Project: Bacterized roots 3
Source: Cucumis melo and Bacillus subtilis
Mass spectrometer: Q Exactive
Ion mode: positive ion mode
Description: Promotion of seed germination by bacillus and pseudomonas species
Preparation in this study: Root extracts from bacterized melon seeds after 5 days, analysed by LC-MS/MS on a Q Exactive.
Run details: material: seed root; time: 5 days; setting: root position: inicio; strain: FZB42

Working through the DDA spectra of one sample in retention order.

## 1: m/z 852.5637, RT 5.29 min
{"data": [[81.070,19.13,"C6H9+"],[83.086,7.48,"C6H11+"],[85.101,2.64],[93.070,4.63,"C7H9+"],[95.086,18.77,"C7H11+"],[97.101,2.72],[109.101,10.96,"C8H13+"],[123.117,5.97,"C9H15+"],[184.073,8.61],[575.503,100.00,"C37H67O4+"]]}
-> Level 3: PI 34:2 | C43H79O13P | [M+NH4]+.

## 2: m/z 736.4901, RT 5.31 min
{"data": [[79.055,18.18,"C6H7+"],[81.070,21.84,"C6H9+"],[93.070,29.86,"C7H9+"],[95.085,23.35,"C7H11+"],[107.085,13.02,"C8H11+"],[120.966,14.36],[121.101,19.78,"C9H13+"],[164.009,16.70],[184.073,38.01,"C5H15NO4P+"],[595.472,100.00,"C39H63O4+ (C2H8NO4P lost)"]]}
-> Composition C41H71NO8P+; not identified further. Class: Glycerophospholipids.

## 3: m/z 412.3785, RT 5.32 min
{"data": [[84.081,2.69],[85.065,3.69,"C5H9O+"],[102.091,13.22,"C5H12NO+"],[123.117,2.58],[255.232,50.05,"C16H31O2+ (C9H19NO lost)"],[272.258,10.49,"C16H34NO2+ (C9H16O lost)"],[312.289,72.36,"C19H38NO2+ (C6H12O lost)"],[356.315,2.14],[412.379,100.00,"C25H50NO3+ precursor"]]}
-> Ion C25H50NO3+, likely [M+H]+ of C25H49NO3; structure open. Class: Fatty Acyls.
Ranked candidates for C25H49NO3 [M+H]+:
- CCCCCCCCCCCCCC(=O)OCCN1C(C)(C)CC(O)CC1(C)C (in silico) 18%
- other 82%

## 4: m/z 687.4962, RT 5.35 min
{"data": [[81.070,31.76,"C6H9+"],[83.086,12.54,"C6H11+"],[85.101,9.61,"C6H13+"],[95.086,38.13,"C7H11+"],[97.101,7.56,"C7H13+"],[109.101,19.18,"C8H13+"],[121.101,7.52,"C9H13+"],[123.117,8.11,"C9H15+"],[169.026,13.22,"C4H10O5P+"],[575.503,100.00,"C37H67O4+ (CH5O4P lost)"]]}
-> Ion C38H72O8P+, likely [M+H]+ of C38H71O8P; structure open. Class: Glycerophospholipids.
Ranked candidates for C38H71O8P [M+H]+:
- CCCCCC=CCC=CCCCCCCCC(=O)OC(COC(=O)CCCCCCCCCCCCCCC)COP(=O)(O)OC 30%
- CCCCCC=CCC=CCCCCCCCC(=O)OCC(COP(=O)(O)OC)OC(=O)CCCCCCCCCCCCCCC (in silico) 5%
- other 65%

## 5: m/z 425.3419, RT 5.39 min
{"data": [[81.070,39.38,"C6H9+"],[95.086,81.40,"C7H11+"],[109.101,20.00,"C8H13+"],[113.000,19.91],[133.101,17.57,"C10H13+"],[137.133,47.44,"C10H17+"],[169.026,37.72],[313.275,17.83],[407.331,100.00,"C29H43O+ (H2O lost)"],[425.343,23.74,"C29H45O2+ precursor"]]}
-> Composition C29H45O2+; not identified further. Class: Steroids and steroid derivatives.

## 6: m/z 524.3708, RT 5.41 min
{"data": [[86.097,20.63,"C5H12N+"],[104.107,84.67,"C5H14NO+"],[125.000,8.00,"C2H6O4P+"],[184.073,100.00,"C5H15NO4P+"],[341.305,3.50],[506.361,9.43,"C26H53NO6P+ (H2O lost)"],[524.371,22.36,"C26H55NO7P+ precursor"]]}
-> lysophosphatidylcholine; LPC 18:0; C26H54NO7P; [M+H]+.

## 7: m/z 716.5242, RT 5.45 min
{"data": [[79.054,5.71,"C6H7+"],[81.070,22.44,"C6H9+"],[83.086,11.43,"C6H11+"],[93.070,7.29,"C7H9+"],[95.086,23.75,"C7H11+"],[97.101,7.06,"C7H13+"],[109.101,12.68,"C8H13+"],[121.101,8.34,"C9H13+"],[123.117,6.15,"C9H15+"],[575.503,100.00,"C37H67O4+ (C2H8NO4P lost)"]]}
-> phosphatidylethanolamine; PE 34:2; C39H74NO8P; [M+H]+.

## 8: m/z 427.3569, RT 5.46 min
{"data": [[81.070,11.76,"C6H9+"],[83.086,11.95,"C6H11+"],[95.086,23.50,"C7H11+"],[109.101,20.52,"C8H13+"],[119.086,13.42,"C9H11+"],[133.101,18.90,"C10H13+"],[147.117,11.33,"C11H15+"],[391.336,14.70,"C29H43+ (2 H2O lost)"],[409.347,100.00,"C29H45O+ (H2O lost)"],[427.357,17.69,"C29H47O2+ precursor"]]}
-> Composition C29H47O2+; not identified further.

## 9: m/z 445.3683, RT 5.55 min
{"data": [[83.086,57.42,"C6H11+"],[95.086,9.18,"C7H11+"],[107.085,6.47,"C8H11+"],[109.101,9.24,"C8H13+"],[133.101,17.61,"C10H13+"],[253.194,9.28],[271.205,6.27,"C19H27O+ (C10H22O2 lost)"],[391.336,6.13,"C29H43+ (3 H2O lost)"],[409.347,100.00,"C29H45O+ (2 H2O lost)"],[427.356,17.57,"C29H47O2+ (H2O lost)"]]}
-> Composition C29H49O3+; not identified further.

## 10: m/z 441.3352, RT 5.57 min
{"data": [[81.070,44.56,"C6H9+"],[83.086,19.41,"C6H11+"],[95.086,100.00,"C7H11+"],[107.086,22.44,"C8H11+"],[109.101,31.79,"C8H13+"],[125.096,17.68,"C8H13O+"],[137.097,16.55,"C9H13O+"],[137.133,75.34,"C10H17+"],[161.096,30.64,"C11H13O+"],[423.318,28.44]]}
-> Tentative composition C29H45O3+. Another ion of the same compound would help confirm this.

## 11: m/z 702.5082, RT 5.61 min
{"data": [[79.054,7.89,"C6H7+"],[81.070,17.02,"C6H9+"],[83.086,9.41,"C6H11+"],[93.070,13.73,"C7H9+"],[95.086,19.34,"C7H11+"],[107.086,8.64,"C8H11+"],[109.101,9.78,"C8H13+"],[121.101,7.15,"C9H13+"],[169.026,8.35,"C4H10O5P+"],[573.488,100.00,"C37H65O4+ (CH8NO4P lost)"]]}
-> Composition C38H73NO8P+; not identified further. Class: Glycerophospholipids.

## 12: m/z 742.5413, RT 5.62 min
{"data": [[86.097,10.72,"C5H12N+"],[125.000,6.75,"C2H6O4P+"],[184.074,100.00,"C5H15NO4P+"],[601.519,10.63,"C39H69O4+ (C2H8NO4P lost)"],[612.436,3.58]]}
-> Composition C41H77NO8P+; not identified further. Class: Glycerophospholipids.
